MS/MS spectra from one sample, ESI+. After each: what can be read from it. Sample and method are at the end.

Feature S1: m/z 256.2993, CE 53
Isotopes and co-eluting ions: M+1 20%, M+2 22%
	53.0824;4
	57.0703;28 (C4H9+)
	71.0860;6 (C5H11+)
	91.9511;5
	226.7552;5
	256.3007;100 (precursor)
What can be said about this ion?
The ion is C17H38N+. Class: Organonitrogen compounds. (p = 1.00). RT = 3.7 min

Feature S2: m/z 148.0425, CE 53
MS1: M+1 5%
	58.9955;100 (C2H3S+ loss of C3H7NO2)
	76.0220;7 (C2H6NS+ loss of C3H4O2)
	85.0110;27 (C4H5S+ loss of CH5NO2)
	86.9903;11 (C3H3OS+ loss of C2H7NO)
	102.0376;8 (C4H8NS+ loss of CH2O2)
	105.0010;6 (C3H5O2S+ loss of C2H5N)
	131.0164;9 (C5H7O2S+ loss of NH3)
	148.0431;7 (precursor)
What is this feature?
The ion is C5H10NO2S+. Class: Carboxylic acids and derivatives. (p = 1.00). RT = 3.8 min

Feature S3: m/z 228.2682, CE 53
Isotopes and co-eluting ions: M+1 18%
	55.0547;2 (C4H7+)
	57.0704;31 (C4H9+)
	69.9082;2
	71.0858;6 (C5H11+)
	80.0268;2
	91.9508;6
	185.0622;3
	207.8989;2
	228.2692;100 (precursor)
What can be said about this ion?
The ion is C15H34N+. Class: Organonitrogen compounds. (p = 1.00). RT = 3.8 min

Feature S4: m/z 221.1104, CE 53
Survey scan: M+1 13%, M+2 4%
	62.0064;8 (CH4NS+)
	71.9906;24 (C2H2NS+)
	73.0109;8 (C3H5S+)
	79.0545;8
	90.0375;34 (C3H8NS+)
	103.0546;8 (C8H7+)
	105.0703;14 (C8H9+ (piece *c1c(C)cccc1C))
	120.0813;8 (C8H10N+ (piece *Nc1c(C)cccc1C))
	164.0533;13 (C9H10NS+ loss of C3H7N)
	221.1114;100 (precursor)
Annotation?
Putatively Xylazine (C12H16N2S, [M+H]+): Cc1cccc(C)c1NC1=NCCCS1. Class: Benzenoids > Benzene and substituted derivatives. RT = 4.0 min

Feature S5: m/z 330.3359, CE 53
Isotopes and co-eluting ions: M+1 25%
	55.0548;2 (C4H7+)
	57.0704;19 (C4H9+)
	70.0654;38 (C4H8N+)
	71.0857;6 (C5H11+)
	88.0760;24 (C4H10NO+)
	102.0915;7 (C5H12NO+)
	106.0865;11 (C4H12NO2+)
	286.3103;2
	312.3270;11 (C20H42NO+ loss of H2O)
	330.3375;100 (precursor)
Best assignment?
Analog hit: Lauryldiethanolamine | CCCCCCCCCCCCN(CCO)CCO | [M+H]+ | delta +56.0626 | +C4H8. (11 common, 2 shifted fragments) Formula C20H43NO2, [M+H]+. Suggests C4H8 more (longer chain). RT = 4.1 min

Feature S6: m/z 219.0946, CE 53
	91.0545;17 (C7H7+)
	117.0577;6
	118.0656;14 (C8H8N+)
	130.0656;6 (C9H8N+ loss of C3H7NS)
	135.0267;52 (C8H7S+ loss of C4H8N2)
	146.0604;5
	147.0925;5 (C9H11N2+ loss of C3H4S)
	162.0377;97 (C9H8NS+ loss of C3H7N)
	191.0640;11 (C10H11N2S+ loss of C2H4)
	219.0958;100 (precursor)
Identity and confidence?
Likely formula C12H14N2S ([M+H]+, ion C12H15N2S+). (p = 0.97). RT = 4.1 min

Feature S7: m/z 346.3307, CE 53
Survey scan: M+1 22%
	57.0704;17 (C4H9+)
	58.0655;5 (C3H8N+)
	70.0655;30 (C4H8N+)
	71.0858;5 (C5H11+)
	88.0760;31 (C4H10NO+)
	91.9503;3
	102.0917;21 (C5H12NO+)
	240.2683;2
	284.2957;38 (C18H38NO+ loss of C2H6O2)
	346.3326;100 (precursor)
Annotation?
The ion is C20H44NO3+. (p = 1.00). RT = 4.2 min

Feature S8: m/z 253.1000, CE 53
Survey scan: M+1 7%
	91.0545;32 (C7H7+)
	95.0495;26 (C6H7O+)
	103.0545;75 (C8H7+)
	105.0702;33 (C8H9+)
	117.0577;54 (C8H7N+•)
	120.0811;56 (C8H10N+)
	130.0655;57 (C9H8N+)
	132.0812;60 (C9H10N+)
	191.0643;63 (C10H11N2S+ loss of C2H6O2)
	253.1011;100 (precursor)
Best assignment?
Likely formula C12H16N2O2S ([M+H]+, ion C12H17N2O2S+). (p = 0.92). RT = 4.2 min

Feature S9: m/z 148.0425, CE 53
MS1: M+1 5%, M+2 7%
	58.9955;100 (C2H3S+ loss of C3H7NO2)
	64.9278;4
	85.0110;30 (C4H5S+ loss of CH5NO2)
	86.9903;10 (C3H3OS+ loss of C2H7NO)
	91.9474;4
	91.9525;9
	102.0375;10 (C4H8NS+ loss of CH2O2)
	105.0008;9 (C3H5O2S+ loss of C2H5N)
	131.0166;9 (C5H7O2S+ loss of NH3)
	148.0435;6 (precursor)
Identity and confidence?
The ion is C5H10NO2S+. Class: Carboxylic acids and derivatives. (p = 1.00). RT = 4.2 min

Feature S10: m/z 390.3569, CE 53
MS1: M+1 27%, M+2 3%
	57.0703;11 (C4H9+)
	58.0655;9 (C3H8N+)
	70.0655;50 (C4H8N+)
	88.0760;7 (C4H10NO+)
	91.9499;6
	132.1025;12 (C6H14NO2+)
	146.1184;11 (C7H16NO2+)
	284.2951;4 (C18H38NO+)
	328.3222;38 (C20H42NO2+ loss of C2H6O2)
	390.3596;100 (precursor)
What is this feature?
The ion is C22H48NO4+. Class: Organonitrogen compounds. (p = 0.94). RT = 4.3 min

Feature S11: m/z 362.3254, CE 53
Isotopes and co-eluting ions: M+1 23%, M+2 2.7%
	57.0703;17 (C4H9+)
	58.0656;8 (C3H8N+)
	70.0655;48 (C4H8N+)
	84.0812;5 (C5H10N+)
	86.0964;6 (C5H12N+)
	132.1024;20 (C6H14NO2+)
	146.1183;11 (C7H16NO2+)
	238.2534;5
	300.2901;42 (C18H38NO2+ loss of C2H6O2)
	362.3273;100 (precursor)
Identity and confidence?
The ion is C20H44NO4+. Class: Organonitrogen compounds. (p = 0.93). RT = 4.3 min

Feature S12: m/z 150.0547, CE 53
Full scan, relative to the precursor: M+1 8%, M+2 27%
	53.0392;26 (C4H5+ loss of C4H3NO2)
	60.9913;24
	65.0391;36 (C5H5+ loss of C3H3NO2)
	67.0546;73 (C5H7+ loss of C3HNO2)
	79.0553;15 (C6H7+ loss of C2HNO2)
	91.9518;24
	94.0654;100 (C6H8N+ loss of C2O2)
	106.0656;25 (C7H8N+ loss of CO2)
	122.0603;32 (C7H8NO+ loss of CO)
	150.0557;98 (precursor)
Annotation?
The ion is C8H8NO2+. Class: Pyridines and derivatives. (p = 1.00). RT = 4.3 min

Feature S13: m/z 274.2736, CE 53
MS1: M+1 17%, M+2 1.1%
	57.0703;71 (C4H9+)
	58.0736;16
	70.0654;78
	71.0686;37
	88.0760;100
	89.0792;26
	91.9509;14
	102.0915;17
	106.0866;39
	257.2673;42
Which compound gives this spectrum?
The ion is C16H36NO2+. (p = 0.99). RT = 4.4 min

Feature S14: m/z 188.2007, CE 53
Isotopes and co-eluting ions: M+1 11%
	57.0703;68 (C4H9+)
	58.0657;100 (C3H8N+)
	58.0682;17
	64.9276;21
	71.0859;38 (C5H11+)
	76.0762;55 (C3H10NO+)
	79.9939;11
	123.9649;12
	127.0257;12
	188.2019;36 (precursor)
What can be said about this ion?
Likely formula C11H25NO ([M+H]+, ion C11H26NO+). Class: Organonitrogen compounds. (p = 0.93). RT = 4.4 min

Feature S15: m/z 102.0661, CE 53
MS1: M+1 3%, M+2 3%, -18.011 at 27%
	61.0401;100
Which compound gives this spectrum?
The ion is C3H8N3O+. (p = 1.00). RT = 4.5 min

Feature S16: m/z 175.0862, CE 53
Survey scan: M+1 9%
	79.0545;33 (C6H7+ loss of C4H4N2O)
	95.0495;16 (C6H7O+ loss of C4H4N2)
	105.0339;23 (C7H5O+ loss of C3H6N2)
	105.0446;5 (C6H5N2+ loss of C4H6O)
	106.0655;45 (C7H8N+ loss of C3H3NO)
	134.0605;100 (C8H8NO+ loss of C2H3N)
What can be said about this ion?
The ion is C10H11N2O+. (p = 0.99). RT = 4.5 min

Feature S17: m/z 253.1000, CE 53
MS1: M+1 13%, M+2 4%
	91.0545;23 (C7H7+)
	103.0545;44 (C8H7+)
	105.0702;20 (C8H9+)
	117.0576;37 (C8H7N+•)
	120.0812;42 (C8H10N+)
	130.0655;40 (C9H8N+)
	132.0812;42 (C9H10N+)
	180.0483;22 (C9H10NOS+ loss of C3H7NO)
	191.0642;55 (C10H11N2S+ loss of C2H6O2)
	253.1012;100 (precursor)
What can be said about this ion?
Likely formula C12H16N2O2S ([M+H]+, ion C12H17N2O2S+). (p = 0.92). RT = 4.6 min

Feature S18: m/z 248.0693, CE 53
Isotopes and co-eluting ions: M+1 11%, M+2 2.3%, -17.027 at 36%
	83.0397;9
	84.0002;12
	106.0653;15 (C7H8N+)
	112.9907;12 (C4H2ClN2+)
	125.0157;43 (C7H6Cl+)
	128.0618;13
	134.0605;100
	207.0582;28
Identity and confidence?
Formula C11H10ClN5 ([M+H]+), rings plus double bonds: 9. No structure assigned. RT = 4.6 min

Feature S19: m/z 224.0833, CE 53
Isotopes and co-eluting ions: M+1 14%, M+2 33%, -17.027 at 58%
	56.9427;10
	72.9374;8
	89.0387;9 (C7H5+)
	115.0548;10 (C9H7+)
	116.0624;7
	125.0157;100 (C7H6Cl+ loss of C5H9NO)
	128.0625;8
	179.0634;12 (C11H12Cl+ loss of CH3NO)
	207.0579;21 (C12H12ClO+ loss of NH3)
	224.0849;10 (precursor)
What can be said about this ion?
The ion is C12H15ClNO+. Class: Benzene and substituted derivatives. (p = 1.00). RT = 4.6 min

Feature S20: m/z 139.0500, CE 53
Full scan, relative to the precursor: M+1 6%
	66.0342;29 (C4H4N+ loss of C2H3NO2)
	68.0497;6 (C4H6N+ loss of C2HNO2)
	91.9525;6
	93.0452;100 (C5H5N2+ loss of CH2O2)
	95.0609;15 (C5H7N2+ loss of CO2)
	121.0400;77 (C6H5N2O+ loss of H2O)
	139.0508;73 (precursor)
What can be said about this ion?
[M+H]+ of Urocanic acid (C6H6N2O2); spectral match. OC(=O)C=Cc1cnc[nH]1. Class: Azoles. RT = 4.6 min

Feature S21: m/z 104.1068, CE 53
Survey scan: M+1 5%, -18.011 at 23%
	58.0656;19 (C3H8N+ dimethyliminium)
	59.0734;4
	60.0813;40 (C3H10N+ protonated trimethylamine)
	63.0441;2
	63.8931;3
	104.1074;100 (precursor)
What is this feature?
[M]+ of C5H14NO: Choline, C[N+](C)(C)CCO. Class: Organonitrogen compounds. (p = 0.92). RT = 4.7 min.
Candidates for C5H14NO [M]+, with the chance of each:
  Choline, C[N+](C)(C)CCO (92%)
  other (8%)

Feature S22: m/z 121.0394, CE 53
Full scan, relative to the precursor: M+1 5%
	66.0341;19 (C4H4N+ loss of C2HNO)
	91.9483;21
	93.0451;89 (C5H5N2+ loss of CO)
	121.0399;100 (precursor)
Annotation?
The ion is C6H5N2O+. (p = 0.99). RT = 4.8 min

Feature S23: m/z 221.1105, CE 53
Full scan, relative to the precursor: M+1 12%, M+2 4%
	62.0063;9 (CH4NS+)
	71.9905;32 (C2H2NS+)
	73.0110;10 (C3H5S+)
	90.0375;40 (C3H8NS+)
	103.0547;9 (C8H7+)
	105.0702;18 (C8H9+ (piece *c1c(C)cccc1C))
	106.0656;9 (C7H8N+)
	120.0813;10 (C8H10N+ (piece *Nc1c(C)cccc1C))
	164.0534;15 (C9H10NS+ loss of C3H7N)
	221.1114;100 (precursor)
Identity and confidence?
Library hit: Xylazine; C12H16N2S; [M+H]+; Cc1cccc(C)c1NC1=NCCCS1. Class: Benzene and substituted derivatives. RT = 4.8 min

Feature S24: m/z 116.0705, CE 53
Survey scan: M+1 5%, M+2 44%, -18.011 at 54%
	70.0654;100 (C4H8N+ loss of CH2O2)
	71.0131;56 (C3H3O2+ loss of C2H7N)
	88.0397;24 (C3H6NO2+ loss of C2H4)
	116.0709;12 (precursor)
Best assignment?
The ion is C5H10NO2+. Class: Carboxylic acids and derivatives. Possibly formed in the source. (p = 1.00). RT = 4.8 min

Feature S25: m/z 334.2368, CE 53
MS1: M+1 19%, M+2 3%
	70.0656;31 (C4H8N+)
	79.0544;11 (C6H7+)
	81.0702;7 (C6H9+)
	91.0546;27 (C7H7+)
	105.0704;19 (C8H9+)
	116.0712;15 (C5H10NO2+)
	119.0862;15 (C9H11+)
	133.1017;8 (C10H13+)
	203.1443;17 (C14H19O+)
	219.1749;100 (C15H23O+)
What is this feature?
Ion formula probably C20H32NO3+. (p = 0.87). RT = 4.9 min

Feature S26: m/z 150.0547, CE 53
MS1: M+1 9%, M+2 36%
	53.0392;25 (C4H5+ loss of C4H3NO2)
	65.0389;31 (C5H5+ loss of C3H3NO2)
	67.0546;69 (C5H7+ loss of C3HNO2)
	68.8924;13
	91.0546;42 (C7H7+ loss of CHNO2)
	94.0654;86 (C6H8N+ loss of C2O2)
	95.0497;15 (C6H7O+ loss of C2HNO)
	106.0655;25 (C7H8N+ loss of CO2)
	122.0607;44 (C7H8NO+ loss of CO)
	150.0557;100 (precursor)
Annotation?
The ion is C8H8NO2+. (p = 1.00). RT = 4.9 min

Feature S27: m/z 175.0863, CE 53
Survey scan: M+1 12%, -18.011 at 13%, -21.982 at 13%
	53.0391;4 (C4H5+)
	79.0545;34 (C6H7+ loss of C4H4N2O)
	95.0495;13 (C6H7O+ loss of C4H4N2)
	105.0340;22 (C7H5O+ loss of C3H6N2)
	105.0454;6 (C6H5N2+ loss of C4H6O)
	106.0655;37 (C7H8N+ loss of C3H3NO)
	116.0503;4 (C8H6N+ loss of C2H5NO)
	134.0605;100 (C8H8NO+ loss of C2H3N)
Best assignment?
The ion is C10H11N2O+. (p = 0.99). RT = 4.9 min

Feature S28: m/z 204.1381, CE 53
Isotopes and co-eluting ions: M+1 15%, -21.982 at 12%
	65.0389;5 (C5H5+)
	91.0546;100 (C7H7+)
	115.0546;4 (C9H7+ loss of C4H11NO)
	117.0703;7 (C9H9+ loss of C4H9NO)
	129.0703;5 (C10H9+ loss of C3H9NO)
	145.1014;18 (C11H13+ loss of C2H5NO)
	173.0968;17 (C12H13O+ loss of CH5N)
	204.1395;8 (precursor)
What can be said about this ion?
The ion is C13H18NO+. (p = 1.00). RT = 5.0 min

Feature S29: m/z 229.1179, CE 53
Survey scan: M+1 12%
	55.0547;18 (C4H7+)
	60.0450;7 (C2H6NO+)
	74.0239;10 (C2H4NO2+)
	80.0497;11 (C5H6N+)
	82.0655;100 (C5H8N+)
	124.0764;20 (C7H10NO+)
	128.0703;10 (C6H10NO2+)
	141.1027;11 (C7H13N2O+ loss of C3H4O3)
	166.8695;8
	187.1084;11 (C8H15N2O3+ loss of C2H2O)
Annotation?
The ion is C10H17N2O4+. Class: Carboxylic acids and derivatives. (p = 1.00). RT = 5.1 min

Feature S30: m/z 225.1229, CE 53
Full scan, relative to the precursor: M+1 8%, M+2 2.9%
	74.9929;19
	80.8923;22
	122.0602;25 (C7H8NO+)
	124.0763;100 (C7H10NO+)
	125.0160;56
	126.0193;49 (C5H4NO3+ loss of C6H13N)
	208.0988;26
Best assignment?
The ion is C11H17N2O3+. (p = 0.99). RT = 5.1 min

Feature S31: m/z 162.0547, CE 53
	58.0656;89
	58.9955;74
	89.0389;58 (C7H5+ loss of C2H3NO2)
	99.0266;12
	116.0500;100 (C8H6N+ loss of CH2O2)
	128.9943;10
	134.0605;19 (C8H8NO+ loss of CO)
	162.0554;89 (precursor)
What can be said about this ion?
Likely formula C9H7NO2 ([M+H]+, ion C9H8NO2+). (p = 0.93). RT = 5.1 min.
Candidates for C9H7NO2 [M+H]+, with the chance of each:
  2,8-Quinolinediol, O=c1ccc2cccc(O)c2[nH]1 (16%)
  2,4-Quinolinediol, Oc1cc(O)c2ccccc2n1 (6%)
  3-hydroxy-1H-quinolin-2-one, O=c1[nH]c2ccccc2cc1O (5%)
  other (73%)

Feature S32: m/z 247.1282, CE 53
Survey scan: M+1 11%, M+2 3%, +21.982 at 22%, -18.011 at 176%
	55.0547;41 (C4H7+)
	70.0656;13 (C4H8N+)
	74.0238;12 (C2H4NO2+)
	80.0493;13 (C5H6N+)
	82.0655;100 (C5H8N+)
	91.9486;20
	91.9536;20
	128.0707;18 (C6H10NO2+)
	154.0916;13
	229.1194;16 (C10H17N2O4+ loss of H2O)
What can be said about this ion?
Likely formula C10H18N2O5 ([M+H]+, ion C10H19N2O5+). Class: Carboxylic acids and derivatives. (p = 0.72). RT = 5.1 min

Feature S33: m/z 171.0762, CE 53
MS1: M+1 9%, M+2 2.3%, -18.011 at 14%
	56.0500;23 (C3H6N+)
	84.0447;100 (C4H6NO+ loss of C3H5NO2)
	111.0556;15 (C5H7N2O+ loss of C2H4O2)
	130.0504;30 (C5H8NO3+ loss of C2H3N)
	171.0768;4 (precursor)
Identity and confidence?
The ion is C7H11N2O3+. (p = 1.00). RT = 5.1 min

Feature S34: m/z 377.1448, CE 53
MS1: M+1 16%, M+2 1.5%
	57.0340;26 (C3H5O+)
	69.0338;30 (C4H5O+)
	91.0547;23 (C7H7+)
	103.0545;56 (C8H7+)
	118.0659;21 (C8H8N+)
	145.0768;36 (C9H9N2+)
	170.0718;24 (C10H8N3+)
	172.0874;48 (C10H10N3+)
	243.0882;57
	377.1469;100 (precursor)
Annotation?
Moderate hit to Riboflavin, Cc1cc2nc3c(=O)[nH]c(=O)nc-3n(CC(O)C(O)C(O)CO)c2cc1C; C17H20N4O6 as [M+H]+. The formula is firmer than the structure. Class: Pteridines and derivatives. RT = 5.2 min

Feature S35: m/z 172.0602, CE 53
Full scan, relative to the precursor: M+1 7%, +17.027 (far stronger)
	56.0500;22 (C3H6N+)
	57.0534;4
	84.0447;100 (C4H6NO+ loss of C3H4O3)
	85.0430;5
	85.0481;18
	91.9496;6
	102.0554;7 (C4H8NO2+ loss of C3H2O2)
	130.0504;36 (C5H8NO3+ loss of C2H2O)
	131.0537;9
Identity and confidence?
The ion is C7H10NO4+. (p = 0.99). RT = 5.2 min.
Candidates, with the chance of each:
  1-acetyl-5-oxopyrrolidine-2-carboxylic acid, CC(=O)N1C(=O)CCC1C(=O)O as [M+H]+ (12%)
  N-acetyl-dl-glutamic acid, CC(=O)NC(CCC(=O)O)C(=O)O as [M+H-H2O]+ (3%)
  other (85%)

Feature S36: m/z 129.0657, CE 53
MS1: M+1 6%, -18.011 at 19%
	56.0500;26 (C3H6N+ loss of C2H3NO2)
	63.9174;8
	71.0130;25 (C3H3O2+ loss of C2H6N2)
	83.0606;100 (C4H7N2+ loss of CH2O2)
	84.0445;12 (C4H6NO+ loss of CH3NO)
	88.0396;15 (C3H6NO2+ loss of C2H3N)
	88.0760;11
	129.0663;40 (precursor)
What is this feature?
The ion is C5H9N2O2+. Class: Carboxylic acids and derivatives. (p = 1.00). RT = 5.2 min

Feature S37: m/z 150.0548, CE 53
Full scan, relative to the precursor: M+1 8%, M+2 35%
	53.0391;22 (C4H5+ loss of C4H3NO2)
	60.9912;19
	65.0389;39 (C5H5+ loss of C3H3NO2)
	67.0546;67 (C5H7+ loss of C3HNO2)
	94.0655;100 (C6H8N+ loss of C2O2)
	106.0658;21 (C7H8N+ loss of CO2)
	122.0609;29 (C7H8NO+ loss of CO)
	150.0555;92 (precursor)
Identity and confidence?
[M+H-H2O]+ of Pyridoxal (C8H9NO3); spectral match. Cc1ncc(CO)c(C=O)c1O. Belongs to Organoheterocyclic compounds / Pyridines and derivatives. RT = 5.2 min

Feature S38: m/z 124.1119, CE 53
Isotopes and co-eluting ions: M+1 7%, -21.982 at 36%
	79.0544;13 (C6H7+ loss of C2H7N)
	80.0496;9 (C5H6N+ loss of C3H8)
	91.9508;12
	91.9728;10
	94.0656;18 (C6H8N+ loss of C2H6)
	107.0861;18 (C8H11+ loss of NH3)
	109.0895;9
	124.1125;100 (precursor)
Identity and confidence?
The ion is C8H14N+. (p = 0.95). RT = 5.3 min

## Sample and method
Organism: Rattus norvegicus
Mass spectrometer: Thermo Q Exactive Orbitrap
Preparation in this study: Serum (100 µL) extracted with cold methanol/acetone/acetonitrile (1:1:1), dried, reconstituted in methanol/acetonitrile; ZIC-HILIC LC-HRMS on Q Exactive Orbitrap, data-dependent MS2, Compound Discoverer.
Treatment: vehicle (saline)
Time: 3 weeks treatment
Health: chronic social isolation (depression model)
Material: serum
Run details: group: Chronic social isolation
Title: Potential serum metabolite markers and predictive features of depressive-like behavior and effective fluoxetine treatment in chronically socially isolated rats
